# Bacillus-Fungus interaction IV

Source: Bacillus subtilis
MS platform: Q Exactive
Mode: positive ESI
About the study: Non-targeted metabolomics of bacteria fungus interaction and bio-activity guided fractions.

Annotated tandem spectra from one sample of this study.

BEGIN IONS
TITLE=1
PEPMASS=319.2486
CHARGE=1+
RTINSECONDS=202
81.0701 332 C6H9+
83.0859 78 C6H11+
85.0649 67 C5H9O+
93.0701 85 C7H9+
95.0856 537 C7H11+
99.0806 112 C6H11O+
107.0854 85 C8H11+
109.1014 415 C8H13+
121.1014 120 C9H13+
123.1169 216 C9H15+
133.1011 68 C10H13+
135.1169 113 C10H15+
137.1326 70 C10H17+
147.1170 222 C11H15+
149.1329 135 C11H17+
159.1173 79 C12H15+
165.1277 83 C11H17O+
173.1327 227 C13H17+
175.1481 61 C13H19+
177.1278 86
191.1427 106
195.1378 123
209.1539 225
227.1642 66
229.1960 122 C17H25+ (loss of H10O5)
247.2065 153 C17H27O+ (loss of H8O4)
265.2165 999 C17H29O2+ (loss of 3 H2O)
283.2264 135 C17H31O3+ (loss of 2 H2O)
END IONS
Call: Ion C17H35O5+, likely [M+H]+ of C17H34O5; structure open. Class: Fatty Acyls. Confidence 0.97.

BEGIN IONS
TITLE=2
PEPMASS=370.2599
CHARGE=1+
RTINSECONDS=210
79.0544 32 C6H7+
81.0701 89 C6H9+
83.0859 33 C6H11+
88.0393 156 C3H6NO2+
93.0702 62 C7H9+
95.0858 141 C7H11+
102.0550 74
106.0500 999 C3H8NO3+
107.0859 88 C8H11+
109.1012 79 C8H13+
120.0659 173
120.0803 33
121.1013 68 C9H13+
123.1170 34 C9H15+
131.0862 39
133.1011 39 C10H13+
135.1170 60 C10H15+
145.1006 36
147.1170 38 C11H15+
149.1327 48 C11H17+
161.1331 32 C12H17+
163.1483 76 C12H19+
173.1333 81
191.1423 35
229.1955 68
247.2063 55 C17H27O+
334.2384 75
352.2484 150 C20H34NO4+ (loss of H2O)
END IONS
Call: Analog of FA 18:2 amide of serine; mass difference +1.9793, +O -CH2. That gives C20H35NO5 ([M+H]+). Treat the relationship as a lead only.

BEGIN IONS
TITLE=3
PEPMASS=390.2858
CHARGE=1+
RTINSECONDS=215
81.0701 50 C6H9+
88.0396 101 C3H6NO2+
95.0857 60 C7H11+
106.0500 999 C3H8NO3+
336.2536 43 C20H34NO3+ (loss of 3 H2O)
354.2643 214 C20H36NO4+ (loss of 2 H2O)
END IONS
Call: Ion C20H40NO6+, likely [M+H]+ of C20H39NO6; structure open. Confidence 0.98.

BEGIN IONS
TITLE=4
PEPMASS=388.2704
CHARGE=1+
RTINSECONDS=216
79.0548 45 C6H7+
81.0701 75 C6H9+
88.0396 151 C3H6NO2+
93.0702 81 C7H9+
95.0857 121 C7H11+
106.0500 999 C3H8NO3+
107.0856 54 C8H11+
109.1010 56 C8H13+
119.0855 37
121.1012 77 C9H13+
131.0860 33
133.1013 63 C10H13+
135.1170 74 C10H15+
145.1011 39
147.1169 91 C11H15+
149.1328 45 C11H17+
159.1172 67 C12H15+
163.1488 87 C12H19+
173.1326 90 C13H17+
229.1959 83 C17H25+
247.2063 93 C17H27O+
265.2168 58 C17H29O2+
326.2338 51 C18H32NO4+ (loss of C2H6O2)
334.2398 39
352.2489 206 C20H34NO4+ (loss of 2 H2O)
370.2590 93 C20H36NO5+ (loss of H2O)
END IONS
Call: Ion C20H38NO6+, likely [M+H]+ of C20H37NO6; structure open. Confidence 0.95.

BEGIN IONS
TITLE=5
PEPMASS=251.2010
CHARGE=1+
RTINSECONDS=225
79.0545 143 C6H7+
81.0702 982 C6H9+
83.0858 150 C6H11+
93.0701 245 C7H9+
95.0857 999 C7H11+
107.0857 266 C8H11+
109.1014 899 C8H13+
121.1014 312 C9H13+
123.1170 453 C9H15+
131.0857 150 C10H11+
133.1013 174 C10H13+
135.1170 321 C10H15+
137.1326 127 C10H17+
145.1013 166
147.1170 417 C11H15+
149.0964 119 C10H13O+
149.1327 183 C11H17+
159.1170 210
163.1120 122 C11H15O+ (loss of C5H12O)
173.1328 138 C13H17+ (loss of C3H10O2)
177.1275 138 C12H17O+ (loss of C4H10O)
182.0499 341
183.0533 451
191.1797 134 C14H23+ (loss of C2H4O2)
195.1383 169 C12H19O2+ (loss of C4H8)
215.1799 550 C16H23+ (loss of 2 H2O)
233.1903 400 C16H25O+ (loss of H2O)
251.2009 590 C16H27O2+ precursor
END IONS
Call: Ion formula C16H27O2+; adduct and structure open. Confidence 1.00.

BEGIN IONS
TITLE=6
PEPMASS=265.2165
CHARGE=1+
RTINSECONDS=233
79.0545 127 C6H7+
81.0701 813 C6H9+
83.0858 186 C6H11+
93.0699 243 C7H9+
95.0856 999 C7H11+
97.1013 213 C7H13+
107.0858 305 C8H11+
109.1013 721 C8H13+
119.0856 142 C9H11+
121.1014 316 C9H13+
123.1170 339 C9H15+
131.0861 157 C10H11+
133.1017 208 C10H13+
135.1169 200 C10H15+
137.1327 166 C10H17+
145.1012 123 C11H13+
147.1170 152 C11H15+
149.0965 138 C10H13O+
149.1327 156 C11H17+
151.1121 133 C10H15O+
165.1277 144 C11H17O+
173.1328 251
195.1384 140 C12H19O2+ (loss of C5H10)
205.1949 147 C15H25+ (loss of C2H4O2)
209.1534 180 C13H21O2+ (loss of C4H8)
229.1957 519 C17H25+ (loss of 2 H2O)
247.2059 413 C17H27O+ (loss of H2O)
265.2165 328 C17H29O2+ precursor
END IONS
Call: Precursor ion composition C17H29O2+; no structure assigned.

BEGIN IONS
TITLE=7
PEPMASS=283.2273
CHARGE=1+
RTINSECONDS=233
81.0701 937 C6H9+
83.0857 217 C6H11+
93.0699 255 C7H9+
95.0856 995 C7H11+
97.1013 314 C7H13+
105.0698 149 C8H9+
107.0858 277 C8H11+
109.1013 999 C8H13+
119.0856 209 C9H11+
121.1012 266 C9H13+
123.0803 120 C8H11O+
123.1169 587 C9H15+
133.1014 202 C10H13+
135.1166 160 C10H15+
137.0959 205 C9H13O+
145.1014 120 C11H13+
147.1171 260 C11H15+
149.1328 207 C11H17+
151.1116 195 C10H15O+
159.1170 192
163.1478 128 C12H19+
165.1275 152 C11H17O+
173.1325 311
177.1276 118
191.1433 120
229.1954 241 C17H25+ (loss of 3 H2O)
247.2055 191 C17H27O+ (loss of 2 H2O)
265.2163 319 C17H29O2+ (loss of H2O)
END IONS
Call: Ion formula C17H31O3+; adduct and structure open. Confidence 0.99.

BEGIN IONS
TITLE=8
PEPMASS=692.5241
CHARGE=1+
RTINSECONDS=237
76.9836 30
81.0703 170 C6H9+
83.0858 121 C6H11+
85.1013 76 C6H13+
95.0858 202 C7H11+
97.1012 94 C7H13+
109.1014 132 C8H13+
111.1170 56 C8H15+
123.1169 89 C9H15+
137.1328 71 C10H17+
160.8221 31
268.2643 47 C17H34NO+
537.4870 119 C34H65O4+
551.5043 999 C35H67O4+
END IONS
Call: Level 3: PE 32:0 | C37H74NO8P | [M+H]+. Sum composition; the individual chains are not resolved.
